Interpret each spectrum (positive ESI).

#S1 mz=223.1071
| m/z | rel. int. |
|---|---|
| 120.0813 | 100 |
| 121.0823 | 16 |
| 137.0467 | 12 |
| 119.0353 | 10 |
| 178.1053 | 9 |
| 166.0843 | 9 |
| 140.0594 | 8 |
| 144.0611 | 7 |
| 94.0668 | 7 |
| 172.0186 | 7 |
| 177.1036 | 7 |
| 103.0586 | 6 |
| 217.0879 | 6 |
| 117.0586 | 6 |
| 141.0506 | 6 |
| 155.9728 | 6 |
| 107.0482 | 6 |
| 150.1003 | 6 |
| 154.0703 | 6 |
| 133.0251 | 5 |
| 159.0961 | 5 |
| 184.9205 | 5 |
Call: Likely formula C11H14N2O3 ([M+H]+, ion C11H15N2O3+). Estimated probability 0.96. tR 0.8 min.
Fragment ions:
m/z 137.0467 C7H7NO2+•
m/z 120.0813 C8H10N+
m/z 107.0482 C7H7O+
Structure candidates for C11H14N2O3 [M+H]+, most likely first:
Glycyl-phenylalanine, NCC(=O)NC(Cc1ccccc1)C(=O)O: 28%
2-(methylcarbamoylamino)-3-phenylpropanoic acid, CNC(=O)NC(Cc1ccccc1)C(=O)O: 4%
none of these: 68%

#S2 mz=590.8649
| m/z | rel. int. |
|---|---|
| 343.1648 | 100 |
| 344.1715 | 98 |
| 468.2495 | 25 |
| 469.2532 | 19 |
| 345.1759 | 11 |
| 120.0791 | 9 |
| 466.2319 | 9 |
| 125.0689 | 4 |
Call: No confident match or formula. tR 4.1 min.

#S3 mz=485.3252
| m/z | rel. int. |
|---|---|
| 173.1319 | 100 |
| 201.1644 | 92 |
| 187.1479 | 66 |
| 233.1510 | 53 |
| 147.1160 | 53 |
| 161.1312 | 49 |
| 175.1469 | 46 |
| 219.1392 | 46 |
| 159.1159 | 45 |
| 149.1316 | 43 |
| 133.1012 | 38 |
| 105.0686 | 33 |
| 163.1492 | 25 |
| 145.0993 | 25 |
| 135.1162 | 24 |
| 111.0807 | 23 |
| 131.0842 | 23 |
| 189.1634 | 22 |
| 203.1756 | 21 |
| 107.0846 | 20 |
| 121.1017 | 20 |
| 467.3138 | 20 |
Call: Level 3: related to the [M+H]+ ion of a known compound, C=C(C)C1CCC2(C(=O)O)CCC3(C)C(CCC4C5(C)CCC(=O)C(C)(C)C5C(O)CC43C)C12, with +O -H2 (+13.9793 Da). Likely C30H44O5, observed as [M+H]+. The scaffold is a hypothesis. tR 4.9 min.
Fragment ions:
m/z 467.3138 C30H43O4+ (loss of H2O)
m/z 201.1644 C15H21+
m/z 189.1634 C14H21+
m/z 187.1479 C14H19+
m/z 175.1469 C13H19+
m/z 173.1319 C13H17+
m/z 161.1312 C12H17+
m/z 159.1159 C12H15+
m/z 149.1316 C11H17+
m/z 147.1160 C11H15+
m/z 135.1162 C10H15+
m/z 133.1012 C10H13+
m/z 131.0842 C10H11+
m/z 121.1017 C9H13+
m/z 107.0846 C8H11+
m/z 105.0686 C8H9+

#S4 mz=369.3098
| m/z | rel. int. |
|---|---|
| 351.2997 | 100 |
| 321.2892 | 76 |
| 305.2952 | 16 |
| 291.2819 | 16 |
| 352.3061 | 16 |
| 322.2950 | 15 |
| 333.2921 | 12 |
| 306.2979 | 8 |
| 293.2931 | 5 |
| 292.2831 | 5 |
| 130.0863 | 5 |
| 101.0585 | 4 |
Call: Likely formula C21H40N2O3 ([M+H]+, ion C21H41N2O3+). Estimated probability 0.80. tR 5.9 min.
Fragment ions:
m/z 351.2997 C21H39N2O2+ (loss of H2O)
m/z 321.2892 C20H37N2O+ (loss of CH4O2)
m/z 305.2952 C20H37N2+ (loss of CH2O2 + H2O)
m/z 293.2931 C19H37N2+ (loss of C2H4O3)
m/z 130.0863 C6H12NO2+
m/z 101.0585 C5H9O2+

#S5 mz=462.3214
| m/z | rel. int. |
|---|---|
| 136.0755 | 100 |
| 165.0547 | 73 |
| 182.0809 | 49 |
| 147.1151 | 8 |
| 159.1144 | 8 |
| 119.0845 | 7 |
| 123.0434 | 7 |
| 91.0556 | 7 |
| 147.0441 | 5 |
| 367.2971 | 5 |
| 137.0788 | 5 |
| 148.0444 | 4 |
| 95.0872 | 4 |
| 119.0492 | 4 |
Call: Likely formula C27H43NO5 ([M+H]+, ion C27H44NO5+). Class: Carboxylic acids and derivatives. Estimated probability 0.95. tR 6.1 min.
Fragment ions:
m/z 367.2971 C26H39O+ (loss of CH5NO4)
m/z 182.0809 C9H12NO3+
m/z 165.0547 C9H9O3+
m/z 147.0441 C9H7O2+
m/z 136.0755 C8H10NO+
m/z 123.0434 C7H7O2+
m/z 119.0845 C9H11+
m/z 119.0492 C8H7O+

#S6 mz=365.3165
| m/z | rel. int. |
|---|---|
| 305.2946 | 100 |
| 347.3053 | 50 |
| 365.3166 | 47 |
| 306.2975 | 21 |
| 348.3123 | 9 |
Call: Likely formula C22H40N2O2 ([M+H]+, ion C22H41N2O2+). Estimated probability 0.97. tR 6.4 min.
Fragment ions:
m/z 365.3166 precursor
m/z 347.3053 C22H39N2O+ (loss of H2O)
m/z 305.2946 C20H37N2+ (loss of C2H4O2)

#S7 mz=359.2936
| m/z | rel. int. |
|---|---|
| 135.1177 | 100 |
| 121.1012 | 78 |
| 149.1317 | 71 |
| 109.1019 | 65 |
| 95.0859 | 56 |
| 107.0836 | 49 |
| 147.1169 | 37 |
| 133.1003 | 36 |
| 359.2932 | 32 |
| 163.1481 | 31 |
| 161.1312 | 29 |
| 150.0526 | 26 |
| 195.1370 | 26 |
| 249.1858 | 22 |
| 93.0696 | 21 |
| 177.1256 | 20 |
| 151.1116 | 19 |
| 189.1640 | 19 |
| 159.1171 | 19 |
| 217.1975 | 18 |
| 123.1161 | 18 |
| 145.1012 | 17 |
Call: Ion formula C24H39O2+; adduct and structure open. Class: Steroids and steroid derivatives. Estimated probability 1.00. tR 6.9 min.
Fragment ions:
m/z 359.2932 precursor
m/z 249.1858 C16H25O2+
m/z 195.1370 C12H19O2+
m/z 189.1640 C14H21+
m/z 177.1256 C12H17O+
m/z 163.1481 C12H19+
m/z 161.1312 C12H17+
m/z 159.1171 C12H15+
m/z 151.1116 C10H15O+
m/z 149.1317 C11H17+
m/z 147.1169 C11H15+
m/z 145.1012 C11H13+
m/z 135.1177 C10H15+
m/z 133.1003 C10H13+
m/z 123.1161 C9H15+
m/z 121.1012 C9H13+
m/z 109.1019 C8H13+
m/z 95.0859 C7H11+
m/z 93.0696 C7H9+

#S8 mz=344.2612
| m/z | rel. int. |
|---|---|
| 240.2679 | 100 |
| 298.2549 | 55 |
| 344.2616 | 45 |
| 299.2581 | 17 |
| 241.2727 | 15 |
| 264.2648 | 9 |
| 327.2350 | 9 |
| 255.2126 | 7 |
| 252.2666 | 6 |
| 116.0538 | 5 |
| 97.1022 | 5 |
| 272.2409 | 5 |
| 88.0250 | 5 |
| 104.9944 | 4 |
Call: Likely formula C19H37NO2S ([M+H]+, ion C19H38NO2S+). Class: Carboxylic acids and derivatives. Estimated probability 0.95. tR 7.3 min.
Fragment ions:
m/z 344.2616 precursor
m/z 327.2350 C19H35O2S+ (loss of NH3)
m/z 298.2549 C18H36NS+ (loss of CH2O2)
m/z 272.2409 C16H34NS+ (loss of C3H4O2)
m/z 255.2126 C16H31S+ (loss of C3H7NO2)
m/z 252.2666 C17H34N+ (loss of C2H4O2S)
m/z 240.2679 C16H34N+
Structure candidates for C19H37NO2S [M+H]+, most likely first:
CCCCCCCCCCCCCCCC1NC(C(=O)O)CS1 (in silico): 21%
none of these: 79%

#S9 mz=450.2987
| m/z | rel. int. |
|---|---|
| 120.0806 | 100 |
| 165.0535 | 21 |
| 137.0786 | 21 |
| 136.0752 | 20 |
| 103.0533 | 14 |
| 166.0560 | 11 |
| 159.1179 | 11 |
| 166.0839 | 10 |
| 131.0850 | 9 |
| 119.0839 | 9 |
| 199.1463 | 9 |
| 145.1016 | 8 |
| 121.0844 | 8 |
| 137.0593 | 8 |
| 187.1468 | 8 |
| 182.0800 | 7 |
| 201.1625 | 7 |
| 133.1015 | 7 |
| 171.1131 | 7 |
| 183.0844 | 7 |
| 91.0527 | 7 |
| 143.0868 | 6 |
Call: [M+H]+ of C29H39NO3. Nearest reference: FA 20:5 amide of phenylalanine; the fit is partial. tR 7.6 min.
Fragment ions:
m/z 201.1625 C15H21+
m/z 199.1463 C15H19+
m/z 187.1468 C14H19+
m/z 145.1016 C11H13+
m/z 133.1015 C10H13+
m/z 131.0850 C10H11+
m/z 120.0806 C8H10N+
m/z 119.0839 C9H11+
m/z 103.0533 C8H7+

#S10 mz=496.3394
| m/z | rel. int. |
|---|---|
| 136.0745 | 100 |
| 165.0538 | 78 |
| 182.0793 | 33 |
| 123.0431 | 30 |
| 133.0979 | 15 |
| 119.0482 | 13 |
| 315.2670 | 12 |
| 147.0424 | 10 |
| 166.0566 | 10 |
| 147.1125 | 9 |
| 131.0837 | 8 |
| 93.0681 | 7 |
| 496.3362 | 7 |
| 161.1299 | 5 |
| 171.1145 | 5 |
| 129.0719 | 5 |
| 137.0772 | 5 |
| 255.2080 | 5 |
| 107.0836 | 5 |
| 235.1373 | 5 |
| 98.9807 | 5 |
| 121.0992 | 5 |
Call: Likely formula C31H45NO4 ([M+H]+, ion C31H46NO4+). Class: Carboxylic acids and derivatives. Estimated probability 0.96. tR 7.7 min.
Fragment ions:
m/z 496.3362 precursor
m/z 315.2670 C22H35O+
m/z 255.2080 C19H27+
m/z 182.0793 C9H12NO3+
m/z 165.0538 C9H9O3+
m/z 147.0424 C9H7O2+
m/z 136.0745 C8H10NO+
m/z 123.0431 C7H7O2+
m/z 119.0482 C8H7O+

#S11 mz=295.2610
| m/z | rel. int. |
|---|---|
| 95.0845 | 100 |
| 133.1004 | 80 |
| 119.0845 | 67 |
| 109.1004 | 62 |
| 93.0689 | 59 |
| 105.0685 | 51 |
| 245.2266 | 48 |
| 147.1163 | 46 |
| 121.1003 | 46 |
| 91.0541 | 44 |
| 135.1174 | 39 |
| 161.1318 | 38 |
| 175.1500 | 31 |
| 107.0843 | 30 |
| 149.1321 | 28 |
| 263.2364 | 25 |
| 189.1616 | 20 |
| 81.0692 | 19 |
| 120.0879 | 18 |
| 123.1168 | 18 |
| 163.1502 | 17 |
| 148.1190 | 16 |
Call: Ion formula C19H35O2+; adduct and structure open. Class: Fatty Acyls. Estimated probability 1.00. tR 8.8 min.
Fragment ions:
m/z 263.2364 C18H31O+ (loss of CH4O)
m/z 245.2266 C18H29+ (loss of CH6O2)
m/z 161.1318 C12H17+
m/z 149.1321 C11H17+
m/z 147.1163 C11H15+
m/z 135.1174 C10H15+
m/z 133.1004 C10H13+
m/z 123.1168 C9H15+
m/z 121.1003 C9H13+
m/z 119.0845 C9H11+
m/z 109.1004 C8H13+
m/z 107.0843 C8H11+
m/z 105.0685 C8H9+
m/z 95.0845 C7H11+
m/z 93.0689 C7H9+
m/z 91.0541 C7H7+
m/z 81.0692 C6H9+

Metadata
Species: Mus musculus
MS platform: impact
Extract: methanol-water (1:1)
Method: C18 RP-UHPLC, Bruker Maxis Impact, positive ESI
Material: caecum tissue
Health: healthy
Study: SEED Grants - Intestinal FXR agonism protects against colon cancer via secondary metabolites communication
Keywords: SEED Grants, Mouse, GNPS, Metabolomics
